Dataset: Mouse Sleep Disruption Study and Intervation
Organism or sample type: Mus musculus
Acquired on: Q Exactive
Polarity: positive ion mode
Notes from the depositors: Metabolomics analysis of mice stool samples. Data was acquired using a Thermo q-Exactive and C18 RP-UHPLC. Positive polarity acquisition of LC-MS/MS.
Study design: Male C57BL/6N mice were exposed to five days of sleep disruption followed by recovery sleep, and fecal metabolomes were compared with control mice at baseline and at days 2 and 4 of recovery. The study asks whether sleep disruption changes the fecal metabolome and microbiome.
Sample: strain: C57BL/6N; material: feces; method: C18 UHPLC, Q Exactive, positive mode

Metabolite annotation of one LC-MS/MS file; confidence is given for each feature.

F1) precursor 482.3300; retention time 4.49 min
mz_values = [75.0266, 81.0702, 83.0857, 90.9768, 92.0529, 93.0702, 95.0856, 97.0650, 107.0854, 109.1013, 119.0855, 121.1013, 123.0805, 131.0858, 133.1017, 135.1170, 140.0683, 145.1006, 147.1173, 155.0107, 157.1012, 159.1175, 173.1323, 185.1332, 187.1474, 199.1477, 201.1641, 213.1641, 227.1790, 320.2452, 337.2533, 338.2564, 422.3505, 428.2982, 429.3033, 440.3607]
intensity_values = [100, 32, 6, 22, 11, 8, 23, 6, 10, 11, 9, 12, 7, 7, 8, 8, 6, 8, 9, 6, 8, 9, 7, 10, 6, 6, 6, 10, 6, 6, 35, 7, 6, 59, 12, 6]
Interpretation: Ion C27H48NO4S+, likely [M+H]+ of C27H47NO4S; structure open. Class: Steroids and steroid derivatives. (p = 0.92).
Peak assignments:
- 428.2982: C27H42NOS+
- 337.2533: C24H33O+
- 227.1790: C17H23+
- 213.1641: C16H21+
- 201.1641: C15H21+
- 199.1477: C15H19+
- 187.1474: C14H19+
- 185.1332: C14H17+
- 173.1323: C13H17+
- 159.1175: C12H15+
- 157.1012: C12H13+
- 147.1173: C11H15+
- 145.1006: C11H13+
- 135.1170: C10H15+
- 133.1017: C10H13+
- 131.0858: C10H11+
- 123.0805: C8H11O+
- 119.0855: C9H11+
- 109.1013: C8H13+
- 107.0854: C8H11+
- 97.0650: C6H9O+
- 95.0856: C7H11+
- 93.0702: C7H9+
- 92.0529: C3H10NS+
- 83.0857: C6H11+
- 81.0702: C6H9+
- 75.0266: C3H7S+
Ranked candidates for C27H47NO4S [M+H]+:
- CSCCNC(=O)CCC(C)C1CCC2C3C(O)CC4CC(O)CCC4(C)C3CC(O)C12C: 45%
- CSCCNC(=O)CCC(C)C1CCC2C3C(O)C(O)C4CC(O)CCC4(C)C3CCC12C: 14%
- CSCCNC(=O)CCC(C)C1C(O)CC2C3C(O)CC4CC(O)CCC4(C)C3CCC21C (in silico): 3%
- other: 38%

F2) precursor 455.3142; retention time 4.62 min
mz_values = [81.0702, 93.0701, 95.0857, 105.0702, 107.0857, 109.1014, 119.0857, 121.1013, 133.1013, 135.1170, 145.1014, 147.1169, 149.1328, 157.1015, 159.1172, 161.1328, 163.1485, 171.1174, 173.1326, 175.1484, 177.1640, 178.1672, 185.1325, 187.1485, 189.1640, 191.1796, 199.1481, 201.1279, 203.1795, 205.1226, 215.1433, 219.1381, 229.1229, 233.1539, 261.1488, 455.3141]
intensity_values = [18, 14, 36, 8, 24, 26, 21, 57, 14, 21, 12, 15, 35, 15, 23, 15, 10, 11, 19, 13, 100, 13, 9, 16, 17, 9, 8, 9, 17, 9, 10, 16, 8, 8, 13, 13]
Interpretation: The ion is C29H43O4+. (p = 1.00).
Peak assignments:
- 455.3141: C29H43O4+ precursor
- 261.1488: C16H21O3+
- 233.1539: C15H21O2+
- 229.1229: C15H17O2+
- 219.1381: C14H19O2+
- 215.1433: C15H19O+
- 205.1226: C13H17O2+
- 203.1795: C15H23+
- 201.1279: C14H17O+
- 199.1481: C15H19+
- 191.1796: C14H23+
- 189.1640: C14H21+
- 187.1485: C14H19+
- 185.1325: C14H17+
- 177.1640: C13H21+
- 175.1484: C13H19+
- 173.1326: C13H17+
- 171.1174: C13H15+
- 163.1485: C12H19+
- 161.1328: C12H17+
- 159.1172: C12H15+
- 157.1015: C12H13+
- 149.1328: C11H17+
- 147.1169: C11H15+
- 145.1014: C11H13+
- 135.1170: C10H15+
- 133.1013: C10H13+
- 119.0857: C9H11+
- 109.1014: C8H13+
- 107.0857: C8H11+
- 105.0702: C8H9+
- 95.0857: C7H11+
- 93.0701: C7H9+
- 81.0702: C6H9+

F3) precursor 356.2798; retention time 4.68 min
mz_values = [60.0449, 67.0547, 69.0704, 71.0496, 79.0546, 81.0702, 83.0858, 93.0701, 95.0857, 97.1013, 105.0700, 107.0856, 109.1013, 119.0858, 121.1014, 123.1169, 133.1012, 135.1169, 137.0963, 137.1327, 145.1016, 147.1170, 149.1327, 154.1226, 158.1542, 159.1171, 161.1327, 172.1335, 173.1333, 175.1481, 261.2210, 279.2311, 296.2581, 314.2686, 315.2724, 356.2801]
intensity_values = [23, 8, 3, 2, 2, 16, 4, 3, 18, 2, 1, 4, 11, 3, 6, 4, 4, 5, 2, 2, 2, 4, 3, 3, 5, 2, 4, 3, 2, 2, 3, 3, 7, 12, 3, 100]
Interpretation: The ion is C20H38NO4+. (p = 1.00).
Peak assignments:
- 356.2801: C20H38NO4+ precursor
- 314.2686: C18H36NO3+
- 296.2581: C18H34NO2+
- 279.2311: C18H31O2+
- 261.2210: C18H29O+
- 175.1481: C13H19+
- 173.1333: C13H17+
- 172.1335: C9H18NO2+
- 161.1327: C12H17+
- 159.1171: C12H15+
- 158.1542: C9H20NO+
- 154.1226: C9H16NO+
- 149.1327: C11H17+
- 147.1170: C11H15+
- 145.1016: C11H13+
- 137.1327: C10H17+
- 137.0963: C9H13O+
- 135.1169: C10H15+
- 133.1012: C10H13+
- 123.1169: C9H15+
- 119.0858: C9H11+
- 109.1013: C8H13+
- 107.0856: C8H11+
- 105.0700: C8H9+
- 97.1013: C7H13+
- 95.0857: C7H11+
- 93.0701: C7H9+
- 83.0858: C6H11+
- 81.0702: C6H9+
- 79.0546: C6H7+
- 71.0496: C4H7O+
- 69.0704: C5H9+
- 67.0547: C5H7+
- 60.0449: C2H6NO+

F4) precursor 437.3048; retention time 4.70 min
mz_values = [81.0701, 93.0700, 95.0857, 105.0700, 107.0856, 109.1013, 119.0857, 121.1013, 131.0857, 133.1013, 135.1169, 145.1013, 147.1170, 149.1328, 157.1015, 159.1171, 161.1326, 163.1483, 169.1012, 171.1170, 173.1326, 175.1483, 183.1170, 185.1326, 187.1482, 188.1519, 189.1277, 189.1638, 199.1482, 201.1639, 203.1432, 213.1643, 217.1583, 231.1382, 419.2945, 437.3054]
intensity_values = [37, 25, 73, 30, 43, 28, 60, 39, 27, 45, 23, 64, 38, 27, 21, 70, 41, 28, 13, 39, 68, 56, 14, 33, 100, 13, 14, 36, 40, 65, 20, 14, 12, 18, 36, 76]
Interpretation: The ion is C29H41O3+. (p = 1.00).
Peak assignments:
- 437.3054: C29H41O3+ precursor
- 419.2945: C29H39O2+
- 231.1382: C15H19O2+
- 217.1583: C15H21O+
- 213.1643: C16H21+
- 203.1432: C14H19O+
- 201.1639: C15H21+
- 199.1482: C15H19+
- 189.1638: C14H21+
- 189.1277: C13H17O+
- 187.1482: C14H19+
- 185.1326: C14H17+
- 183.1170: C14H15+
- 175.1483: C13H19+
- 173.1326: C13H17+
- 171.1170: C13H15+
- 169.1012: C13H13+
- 163.1483: C12H19+
- 161.1326: C12H17+
- 159.1171: C12H15+
- 157.1015: C12H13+
- 149.1328: C11H17+
- 147.1170: C11H15+
- 145.1013: C11H13+
- 135.1169: C10H15+
- 133.1013: C10H13+
- 131.0857: C10H11+
- 119.0857: C9H11+
- 109.1013: C8H13+
- 107.0856: C8H11+
- 105.0700: C8H9+
- 95.0857: C7H11+
- 93.0700: C7H9+
- 81.0701: C6H9+

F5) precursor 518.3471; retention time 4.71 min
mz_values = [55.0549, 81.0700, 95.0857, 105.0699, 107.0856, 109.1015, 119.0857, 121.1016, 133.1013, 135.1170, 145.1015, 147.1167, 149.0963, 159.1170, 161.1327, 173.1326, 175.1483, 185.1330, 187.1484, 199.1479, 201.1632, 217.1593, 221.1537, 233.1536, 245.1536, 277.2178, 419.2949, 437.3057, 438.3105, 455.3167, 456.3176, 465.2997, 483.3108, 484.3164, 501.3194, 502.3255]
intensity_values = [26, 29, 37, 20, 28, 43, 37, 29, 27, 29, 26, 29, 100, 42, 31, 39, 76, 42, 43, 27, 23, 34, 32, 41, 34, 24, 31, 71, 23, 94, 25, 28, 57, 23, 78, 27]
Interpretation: Ion C30H48NO6+, likely [M+NH4]+ of C30H44O6; structure open. (p = 0.99).
Peak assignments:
- 501.3194: C30H45O6+
- 483.3108: C30H43O5+
- 465.2997: C30H41O4+
- 455.3167: C29H43O4+
- 437.3057: C29H41O3+
- 419.2949: C29H39O2+
- 277.2178: C18H29O2+
- 245.1536: C16H21O2+
- 233.1536: C15H21O2+
- 221.1537: C14H21O2+
- 217.1593: C15H21O+
- 201.1632: C15H21+
- 199.1479: C15H19+
- 187.1484: C14H19+
- 185.1330: C14H17+
- 175.1483: C13H19+
- 173.1326: C13H17+
- 161.1327: C12H17+
- 159.1170: C12H15+
- 149.0963: C10H13O+
- 147.1167: C11H15+
- 145.1015: C11H13+
- 135.1170: C10H15+
- 133.1013: C10H13+
- 119.0857: C9H11+
- 109.1015: C8H13+
- 107.0856: C8H11+
- 105.0699: C8H9+
- 95.0857: C7H11+
- 81.0700: C6H9+
- 55.0549: C4H7+

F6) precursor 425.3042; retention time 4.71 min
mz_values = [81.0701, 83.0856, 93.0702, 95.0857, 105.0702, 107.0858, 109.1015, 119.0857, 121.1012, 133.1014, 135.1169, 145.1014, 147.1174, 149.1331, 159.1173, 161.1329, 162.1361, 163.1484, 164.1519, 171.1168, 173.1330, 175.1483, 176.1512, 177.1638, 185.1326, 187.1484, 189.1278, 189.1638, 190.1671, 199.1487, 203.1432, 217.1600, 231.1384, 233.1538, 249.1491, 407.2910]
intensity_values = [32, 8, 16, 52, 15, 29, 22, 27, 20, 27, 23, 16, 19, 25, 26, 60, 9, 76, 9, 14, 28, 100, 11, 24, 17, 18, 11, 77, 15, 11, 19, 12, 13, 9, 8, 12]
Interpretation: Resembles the [M+H]+ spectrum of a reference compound (CC(=CCCC(C)C1CCC2(C)C3=CCC4C(C)(C)C(=O)CCC4(C)C3CCC12C)C(=O)O, m/z 455.3520); the precursor differs by -C2H6. So [M+H]+ of C28H40O3. Treat the relationship as a lead only.
Peak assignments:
- 199.1487: C15H19+
- 189.1638: C14H21+
- 187.1484: C14H19+
- 185.1326: C14H17+
- 175.1483: C13H19+
- 173.1330: C13H17+
- 171.1168: C13H15+
- 163.1484: C12H19+
- 161.1329: C12H17+
- 159.1173: C12H15+
- 149.1331: C11H17+
- 147.1174: C11H15+
- 145.1014: C11H13+
- 135.1169: C10H15+
- 133.1014: C10H13+
- 119.0857: C9H11+
- 109.1015: C8H13+
- 107.0858: C8H11+
- 105.0702: C8H9+
- 95.0857: C7H11+
- 93.0702: C7H9+
- 83.0856: C6H11+
- 81.0701: C6H9+

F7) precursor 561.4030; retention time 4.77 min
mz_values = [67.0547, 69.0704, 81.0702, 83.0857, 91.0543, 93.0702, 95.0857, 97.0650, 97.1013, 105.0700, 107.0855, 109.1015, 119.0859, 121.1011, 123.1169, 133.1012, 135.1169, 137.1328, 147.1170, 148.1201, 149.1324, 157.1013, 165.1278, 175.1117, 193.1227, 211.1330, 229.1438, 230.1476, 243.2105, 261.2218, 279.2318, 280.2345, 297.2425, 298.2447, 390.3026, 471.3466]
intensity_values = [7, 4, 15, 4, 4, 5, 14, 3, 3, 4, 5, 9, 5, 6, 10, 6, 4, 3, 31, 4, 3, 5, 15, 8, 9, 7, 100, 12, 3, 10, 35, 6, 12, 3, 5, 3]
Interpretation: Ion C30H57O9+, likely [M+H]+ of C30H56O9; structure open. (p = 0.94).
Peak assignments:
- 297.2425: C18H33O3+
- 279.2318: C18H31O2+
- 261.2218: C18H29O+
- 229.1438: C12H21O4+
- 211.1330: C12H19O3+
- 193.1227: C12H17O2+
- 175.1117: C12H15O+
- 165.1278: C11H17O+
- 157.1013: C12H13+
- 147.1170: C11H15+
- 135.1169: C10H15+
- 133.1012: C10H13+
- 123.1169: C9H15+
- 119.0859: C9H11+
- 109.1015: C8H13+
- 107.0855: C8H11+
- 95.0857: C7H11+
- 93.0702: C7H9+
- 91.0543: C7H7+
- 83.0857: C6H11+
- 81.0702: C6H9+
- 69.0704: C5H9+
- 67.0547: C5H7+

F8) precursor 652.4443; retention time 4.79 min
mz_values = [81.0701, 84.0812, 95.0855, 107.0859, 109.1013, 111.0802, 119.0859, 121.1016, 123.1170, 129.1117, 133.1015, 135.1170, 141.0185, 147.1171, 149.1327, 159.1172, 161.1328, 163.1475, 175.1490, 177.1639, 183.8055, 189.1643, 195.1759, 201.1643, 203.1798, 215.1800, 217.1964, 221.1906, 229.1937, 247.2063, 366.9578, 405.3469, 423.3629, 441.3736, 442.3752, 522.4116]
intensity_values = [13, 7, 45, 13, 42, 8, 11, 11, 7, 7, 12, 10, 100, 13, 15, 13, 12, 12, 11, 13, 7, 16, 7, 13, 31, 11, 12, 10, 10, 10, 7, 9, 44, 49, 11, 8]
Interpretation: Ion C36H62NO9+, likely [M+NH4]+ of C36H58O9; structure open. (p = 0.94).
Peak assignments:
- 441.3736: C30H49O2+
- 423.3629: C30H47O+
- 247.2063: C17H27O+
- 221.1906: C15H25O+
- 217.1964: C16H25+
- 215.1800: C16H23+
- 203.1798: C15H23+
- 201.1643: C15H21+
- 195.1759: C13H23O+
- 189.1643: C14H21+
- 177.1639: C13H21+
- 175.1490: C13H19+
- 163.1475: C12H19+
- 161.1328: C12H17+
- 159.1172: C12H15+
- 149.1327: C11H17+
- 147.1171: C11H15+
- 141.0185: C6H5O4+
- 135.1170: C10H15+
- 133.1015: C10H13+
- 123.1170: C9H15+
- 119.0859: C9H11+
- 111.0802: C7H11O+
- 109.1013: C8H13+
- 107.0859: C8H11+
- 95.0855: C7H11+
- 81.0701: C6H9+

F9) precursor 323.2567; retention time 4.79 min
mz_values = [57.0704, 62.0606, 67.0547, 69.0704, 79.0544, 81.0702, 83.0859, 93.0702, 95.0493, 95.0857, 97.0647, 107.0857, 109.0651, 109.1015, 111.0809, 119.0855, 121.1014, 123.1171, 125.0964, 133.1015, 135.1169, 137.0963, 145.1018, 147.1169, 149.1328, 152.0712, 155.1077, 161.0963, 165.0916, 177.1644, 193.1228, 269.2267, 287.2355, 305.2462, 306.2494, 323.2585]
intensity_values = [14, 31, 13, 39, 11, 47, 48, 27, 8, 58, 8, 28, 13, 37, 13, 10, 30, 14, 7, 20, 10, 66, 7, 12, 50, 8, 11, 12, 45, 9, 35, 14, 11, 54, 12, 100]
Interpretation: The ion is C20H35O3+. (p = 1.00).
Peak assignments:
- 323.2585: C20H35O3+ precursor
- 305.2462: C20H33O2+
- 287.2355: C20H31O+
- 269.2267: C20H29+
- 193.1228: C12H17O2+
- 177.1644: C13H21+
- 165.0916: C10H13O2+
- 161.0963: C11H13O+
- 155.1077: C9H15O2+
- 149.1328: C11H17+
- 147.1169: C11H15+
- 145.1018: C11H13+
- 137.0963: C9H13O+
- 135.1169: C10H15+
- 133.1015: C10H13+
- 125.0964: C8H13O+
- 123.1171: C9H15+
- 119.0855: C9H11+
- 111.0809: C7H11O+
- 109.1015: C8H13+
- 109.0651: C7H9O+
- 107.0857: C8H11+
- 97.0647: C6H9O+
- 95.0857: C7H11+
- 95.0493: C6H7O+
- 93.0702: C7H9+
- 83.0859: C6H11+
- 81.0702: C6H9+
- 79.0544: C6H7+
- 69.0704: C5H9+
- 67.0547: C5H7+
- 57.0704: C4H9+

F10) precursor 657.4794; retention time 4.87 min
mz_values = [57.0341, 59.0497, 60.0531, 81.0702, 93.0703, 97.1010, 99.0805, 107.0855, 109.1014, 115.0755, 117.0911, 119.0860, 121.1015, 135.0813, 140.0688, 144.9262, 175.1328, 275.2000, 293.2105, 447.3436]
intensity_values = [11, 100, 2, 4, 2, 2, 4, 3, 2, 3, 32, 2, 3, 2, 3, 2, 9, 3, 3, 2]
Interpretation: Best structure, with high confidence: PPG (11), CC(O)COC(C)COC(C)COC(C)COC(C)COC(C)COC(C)COC(C)COC(C)COC(C)COC(C)CO (C33H68O12, [M+H]+). Class: Organooxygen compounds. (p = 0.91).
Peak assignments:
- 175.1328: C9H19O3+
- 117.0911: C6H13O2+
- 81.0702: C6H9+
- 59.0497: C3H7O+
- 57.0341: C3H5O+
Ranked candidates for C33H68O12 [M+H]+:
- PPG (11), CC(O)COC(C)COC(C)COC(C)COC(C)COC(C)COC(C)COC(C)COC(C)COC(C)COC(C)CO: 91%
- other: 9%

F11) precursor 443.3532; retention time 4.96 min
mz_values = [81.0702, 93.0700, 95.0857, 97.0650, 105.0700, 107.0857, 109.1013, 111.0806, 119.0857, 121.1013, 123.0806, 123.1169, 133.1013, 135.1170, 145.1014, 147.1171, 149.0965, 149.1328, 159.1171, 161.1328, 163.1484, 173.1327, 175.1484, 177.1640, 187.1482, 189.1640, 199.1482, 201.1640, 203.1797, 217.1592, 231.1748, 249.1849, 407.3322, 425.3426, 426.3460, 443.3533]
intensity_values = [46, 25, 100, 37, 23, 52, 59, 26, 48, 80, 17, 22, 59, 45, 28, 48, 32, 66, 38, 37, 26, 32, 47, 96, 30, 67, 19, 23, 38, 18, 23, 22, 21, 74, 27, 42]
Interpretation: Level 3: related to the [M+H]+ ion of Soyaspongenol C, CC1(C)C=CC2(C)CCC3(C)C(=CCC4C5(C)CCC(O)C(C)(CO)C5CCC43C)C2C1, with +O -CH2 (+1.9793 Da). Formula C29H46O3, [M+H]+. The link is tentative.
Peak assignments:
- 443.3533: C29H47O3+ precursor
- 425.3426: C29H45O2+
- 249.1849: C16H25O2+
- 231.1748: C16H23O+
- 217.1592: C15H21O+
- 203.1797: C15H23+
- 201.1640: C15H21+
- 199.1482: C15H19+
- 189.1640: C14H21+
- 187.1482: C14H19+
- 177.1640: C13H21+
- 175.1484: C13H19+
- 173.1327: C13H17+
- 163.1484: C12H19+
- 161.1328: C12H17+
- 159.1171: C12H15+
- 149.1328: C11H17+
- 149.0965: C10H13O+
- 147.1171: C11H15+
- 145.1014: C11H13+
- 135.1170: C10H15+
- 133.1013: C10H13+
- 123.1169: C9H15+
- 123.0806: C8H11O+
- 119.0857: C9H11+
- 111.0806: C7H11O+
- 109.1013: C8H13+
- 107.0857: C8H11+
- 105.0700: C8H9+
- 97.0650: C6H9O+
- 95.0857: C7H11+
- 93.0700: C7H9+
- 81.0702: C6H9+

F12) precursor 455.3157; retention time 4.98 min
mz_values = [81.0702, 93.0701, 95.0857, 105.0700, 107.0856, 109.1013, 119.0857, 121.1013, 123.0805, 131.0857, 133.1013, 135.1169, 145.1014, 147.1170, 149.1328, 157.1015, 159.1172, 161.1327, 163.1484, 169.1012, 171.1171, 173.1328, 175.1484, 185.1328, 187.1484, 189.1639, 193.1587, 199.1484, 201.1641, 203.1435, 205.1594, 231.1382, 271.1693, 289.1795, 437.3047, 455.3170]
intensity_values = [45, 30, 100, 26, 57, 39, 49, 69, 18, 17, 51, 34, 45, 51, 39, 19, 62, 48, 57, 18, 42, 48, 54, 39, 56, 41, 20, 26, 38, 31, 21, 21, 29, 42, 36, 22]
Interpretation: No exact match. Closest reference: terpestacin, CC1=CCC2(C)C(=O)C(O)=C(C(C)CO)C2CC=C(C)C(O)CCC(C)=CCC1 ([M+H-H2O]+ 385.2737), shifted by +70.0419 (+C4H6O). That gives C29H43O4+. The scaffold is a hypothesis.
Peak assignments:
- 455.3170: C29H43O4+ precursor
- 437.3047: C29H41O3+
- 231.1382: C15H19O2+
- 205.1594: C14H21O+
- 203.1435: C14H19O+
- 201.1641: C15H21+
- 193.1587: C13H21O+
- 189.1639: C14H21+
- 187.1484: C14H19+
- 185.1328: C14H17+
- 173.1328: C13H17+
- 163.1484: C12H19+
- 161.1327: C12H17+
- 159.1172: C12H15+
- 157.1015: C12H13+
- 149.1328: C11H17+
- 147.1170: C11H15+
- 145.1014: C11H13+
- 135.1169: C10H15+
- 133.1013: C10H13+
- 119.0857: C9H11+
- 109.1013: C8H13+
- 107.0856: C8H11+
- 105.0700: C8H9+
- 95.0857: C7H11+
- 93.0701: C7H9+
- 81.0702: C6H9+

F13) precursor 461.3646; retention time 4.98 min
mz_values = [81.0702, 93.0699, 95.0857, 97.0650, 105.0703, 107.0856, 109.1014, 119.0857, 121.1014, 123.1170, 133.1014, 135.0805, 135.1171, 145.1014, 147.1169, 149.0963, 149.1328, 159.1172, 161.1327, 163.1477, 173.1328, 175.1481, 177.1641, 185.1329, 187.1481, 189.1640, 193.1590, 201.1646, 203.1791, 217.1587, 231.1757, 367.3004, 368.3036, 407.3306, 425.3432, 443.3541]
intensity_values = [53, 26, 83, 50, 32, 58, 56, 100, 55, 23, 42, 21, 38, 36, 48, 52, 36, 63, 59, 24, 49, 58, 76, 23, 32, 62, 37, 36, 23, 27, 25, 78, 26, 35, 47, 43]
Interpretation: Level 3: related to the [M+H-H2O]+ ion of Panaxatriol, CC1(C)CCCC(C)(C2CCC3(C)C2C(O)CC2C4(C)CCC(O)C(C)(C)C4C(O)CC23C)O1, with +O -CH2 (+1.9793 Da). That gives C29H49O4+. The link is tentative.
Peak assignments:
- 443.3541: C29H47O3+
- 425.3432: C29H45O2+
- 407.3306: C29H43O+
- 217.1587: C15H21O+
- 203.1791: C15H23+
- 201.1646: C15H21+
- 189.1640: C14H21+
- 187.1481: C14H19+
- 185.1329: C14H17+
- 177.1641: C13H21+
- 175.1481: C13H19+
- 173.1328: C13H17+
- 163.1477: C12H19+
- 161.1327: C12H17+
- 159.1172: C12H15+
- 149.1328: C11H17+
- 149.0963: C10H13O+
- 147.1169: C11H15+
- 145.1014: C11H13+
- 135.1171: C10H15+
- 135.0805: C9H11O+
- 133.1014: C10H13+
- 123.1170: C9H15+
- 119.0857: C9H11+
- 109.1014: C8H13+
- 107.0856: C8H11+
- 105.0703: C8H9+
- 97.0650: C6H9O+
- 95.0857: C7H11+
- 93.0699: C7H9+
- 81.0702: C6H9+

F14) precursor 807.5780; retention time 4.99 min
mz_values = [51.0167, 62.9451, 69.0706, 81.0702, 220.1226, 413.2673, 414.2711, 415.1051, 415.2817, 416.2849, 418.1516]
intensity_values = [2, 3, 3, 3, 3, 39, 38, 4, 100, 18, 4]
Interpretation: The ion is C48H80NaO8+. Class: Steroids and steroid derivatives. (p = 1.00).
Peak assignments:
- 415.2817: C24H40NaO4+

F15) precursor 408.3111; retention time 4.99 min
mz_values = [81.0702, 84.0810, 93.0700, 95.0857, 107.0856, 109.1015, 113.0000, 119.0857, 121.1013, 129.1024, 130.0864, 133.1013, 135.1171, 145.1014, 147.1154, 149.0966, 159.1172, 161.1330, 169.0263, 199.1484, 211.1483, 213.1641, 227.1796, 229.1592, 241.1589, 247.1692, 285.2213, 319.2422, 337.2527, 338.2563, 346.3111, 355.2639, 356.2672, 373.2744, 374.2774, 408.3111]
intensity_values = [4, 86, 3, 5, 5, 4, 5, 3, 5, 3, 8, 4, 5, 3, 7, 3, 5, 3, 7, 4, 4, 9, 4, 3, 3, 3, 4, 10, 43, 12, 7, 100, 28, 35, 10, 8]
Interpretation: The ion is C24H42NO4+. Class: Steroids and steroid derivatives. (p = 1.00).
Peak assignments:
- 408.3111: C24H42NO4+ precursor
- 373.2744: C24H37O3+
- 355.2639: C24H35O2+
- 346.3111: C23H40NO+
- 337.2527: C24H33O+
- 319.2422: C24H31+
- 213.1641: C16H21+
- 159.1172: C12H15+
- 135.1171: C10H15+
- 133.1013: C10H13+
- 109.1015: C8H13+
- 107.0856: C8H11+
- 95.0857: C7H11+
- 81.0702: C6H9+

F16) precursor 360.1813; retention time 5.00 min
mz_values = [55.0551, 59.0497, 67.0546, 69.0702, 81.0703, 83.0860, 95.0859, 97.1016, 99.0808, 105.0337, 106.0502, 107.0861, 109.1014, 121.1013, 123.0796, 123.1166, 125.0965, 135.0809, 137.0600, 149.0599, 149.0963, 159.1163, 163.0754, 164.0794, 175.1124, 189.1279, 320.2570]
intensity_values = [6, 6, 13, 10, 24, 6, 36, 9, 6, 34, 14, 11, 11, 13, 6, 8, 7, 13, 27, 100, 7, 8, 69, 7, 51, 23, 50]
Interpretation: Ion C20H26NO5+, likely [M+NH4]+ of C20H22O5; structure open. (p = 0.95).
Peak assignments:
- 189.1279: C13H17O+
- 175.1124: C12H15O+
- 163.0754: C10H11O2+
- 159.1163: C12H15+
- 149.0963: C10H13O+
- 149.0599: C9H9O2+
- 137.0600: C8H9O2+
- 135.0809: C9H11O+
- 125.0965: C8H13O+
- 123.1166: C9H15+
- 123.0796: C8H11O+
- 109.1014: C8H13+
- 107.0861: C8H11+
- 105.0337: C7H5O+
- 99.0808: C6H11O+
- 97.1016: C7H13+
- 95.0859: C7H11+
- 83.0860: C6H11+
- 81.0703: C6H9+
- 69.0702: C5H9+
- 67.0546: C5H7+
- 59.0497: C3H7O+
- 55.0551: C4H7+

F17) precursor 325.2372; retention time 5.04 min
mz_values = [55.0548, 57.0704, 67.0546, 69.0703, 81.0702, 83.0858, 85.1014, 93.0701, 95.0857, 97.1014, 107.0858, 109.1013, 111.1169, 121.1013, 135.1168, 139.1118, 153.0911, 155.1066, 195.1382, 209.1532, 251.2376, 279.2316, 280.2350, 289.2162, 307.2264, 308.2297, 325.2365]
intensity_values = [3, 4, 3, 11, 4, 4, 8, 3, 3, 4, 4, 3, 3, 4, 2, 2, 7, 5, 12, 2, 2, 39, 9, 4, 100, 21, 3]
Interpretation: Ion C19H33O4+, likely [M+H]+ of C19H32O4; structure open. (p = 0.97).
Peak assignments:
- 325.2365: C19H33O4+ precursor
- 307.2264: C19H31O3+
- 279.2316: C18H31O2+
- 195.1382: C12H19O2+
- 155.1066: C9H15O2+
- 153.0911: C9H13O2+
- 85.1014: C6H13+
- 81.0702: C6H9+
- 69.0703: C5H9+
- 57.0704: C4H9+

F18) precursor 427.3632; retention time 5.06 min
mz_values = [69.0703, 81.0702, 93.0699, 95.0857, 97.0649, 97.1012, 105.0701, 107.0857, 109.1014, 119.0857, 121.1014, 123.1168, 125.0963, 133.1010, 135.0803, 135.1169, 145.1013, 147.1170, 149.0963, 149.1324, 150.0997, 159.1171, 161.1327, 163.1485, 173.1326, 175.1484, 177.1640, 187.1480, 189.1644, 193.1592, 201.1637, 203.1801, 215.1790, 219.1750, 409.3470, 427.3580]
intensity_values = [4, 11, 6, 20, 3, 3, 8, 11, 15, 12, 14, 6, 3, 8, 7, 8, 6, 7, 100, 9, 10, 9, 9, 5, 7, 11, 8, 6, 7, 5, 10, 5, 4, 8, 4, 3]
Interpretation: Level 4: C23H46N4O3 | [M+H]+.
Peak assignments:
- 219.1750: C15H23O+
- 215.1790: C16H23+
- 203.1801: C15H23+
- 201.1637: C15H21+
- 193.1592: C13H21O+
- 189.1644: C14H21+
- 187.1480: C14H19+
- 177.1640: C13H21+
- 175.1484: C13H19+
- 173.1326: C13H17+
- 163.1485: C12H19+
- 161.1327: C12H17+
- 159.1171: C12H15+
- 149.1324: C11H17+
- 149.0963: C10H13O+
- 147.1170: C11H15+
- 145.1013: C11H13+
- 135.1169: C10H15+
- 135.0803: C9H11O+
- 133.1010: C10H13+
- 123.1168: C9H15+
- 119.0857: C9H11+
- 109.1014: C8H13+
- 107.0857: C8H11+
- 105.0701: C8H9+
- 95.0857: C7H11+
- 93.0699: C7H9+
- 81.0702: C6H9+

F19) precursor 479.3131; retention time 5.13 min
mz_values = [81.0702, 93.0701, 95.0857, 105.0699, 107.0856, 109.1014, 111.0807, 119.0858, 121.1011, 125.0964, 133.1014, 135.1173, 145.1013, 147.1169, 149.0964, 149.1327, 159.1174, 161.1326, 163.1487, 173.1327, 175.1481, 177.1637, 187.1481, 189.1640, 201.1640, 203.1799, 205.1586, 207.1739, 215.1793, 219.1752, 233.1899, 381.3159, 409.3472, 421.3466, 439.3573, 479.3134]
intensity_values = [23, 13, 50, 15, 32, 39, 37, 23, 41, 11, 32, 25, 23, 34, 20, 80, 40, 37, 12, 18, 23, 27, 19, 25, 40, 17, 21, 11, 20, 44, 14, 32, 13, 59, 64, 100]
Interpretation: The ion is C29H44NaO4+. This ion alone may not settle the call. (p = 0.94).
Peak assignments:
- 479.3134: C29H44NaO4+ precursor
- 233.1899: C16H25O+
- 219.1752: C15H23O+
- 215.1793: C16H23+
- 207.1739: C14H23O+
- 205.1586: C14H21O+
- 203.1799: C15H23+
- 201.1640: C15H21+
- 189.1640: C14H21+
- 187.1481: C14H19+
- 177.1637: C13H21+
- 175.1481: C13H19+
- 173.1327: C13H17+
- 163.1487: C12H19+
- 161.1326: C12H17+
- 159.1174: C12H15+
- 149.1327: C11H17+
- 149.0964: C10H13O+
- 147.1169: C11H15+
- 145.1013: C11H13+
- 135.1173: C10H15+
- 133.1014: C10H13+
- 125.0964: C8H13O+
- 119.0858: C9H11+
- 111.0807: C7H11O+
- 109.1014: C8H13+
- 107.0856: C8H11+
- 105.0699: C8H9+
- 95.0857: C7H11+
- 93.0701: C7H9+
- 81.0702: C6H9+

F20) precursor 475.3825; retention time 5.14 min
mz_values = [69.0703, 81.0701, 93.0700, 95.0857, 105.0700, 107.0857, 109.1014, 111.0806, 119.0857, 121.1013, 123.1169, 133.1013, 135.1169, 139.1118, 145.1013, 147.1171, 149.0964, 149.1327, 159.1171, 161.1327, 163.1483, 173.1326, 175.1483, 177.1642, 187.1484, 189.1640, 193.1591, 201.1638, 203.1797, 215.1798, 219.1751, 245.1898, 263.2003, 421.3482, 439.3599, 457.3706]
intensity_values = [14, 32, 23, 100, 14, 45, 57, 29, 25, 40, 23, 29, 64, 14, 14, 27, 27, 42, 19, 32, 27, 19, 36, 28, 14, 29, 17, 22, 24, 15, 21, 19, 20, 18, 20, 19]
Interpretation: The ion is C30H51O4+. Class: Prenol lipids. (p = 1.00).
Peak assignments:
- 457.3706: C30H49O3+
- 439.3599: C30H47O2+
- 421.3482: C30H45O+
- 263.2003: C17H27O2+
- 245.1898: C17H25O+
- 219.1751: C15H23O+
- 215.1798: C16H23+
- 203.1797: C15H23+
- 201.1638: C15H21+
- 193.1591: C13H21O+
- 189.1640: C14H21+
- 187.1484: C14H19+
- 177.1642: C13H21+
- 175.1483: C13H19+
- 173.1326: C13H17+
- 163.1483: C12H19+
- 161.1327: C12H17+
- 159.1171: C12H15+
- 149.1327: C11H17+
- 149.0964: C10H13O+
- 147.1171: C11H15+
- 145.1013: C11H13+
- 139.1118: C9H15O+
- 135.1169: C10H15+
- 133.1013: C10H13+
- 123.1169: C9H15+
- 119.0857: C9H11+
- 111.0806: C7H11O+
- 109.1014: C8H13+
- 107.0857: C8H11+
- 105.0700: C8H9+
- 95.0857: C7H11+
- 93.0700: C7H9+
- 81.0701: C6H9+
- 69.0703: C5H9+
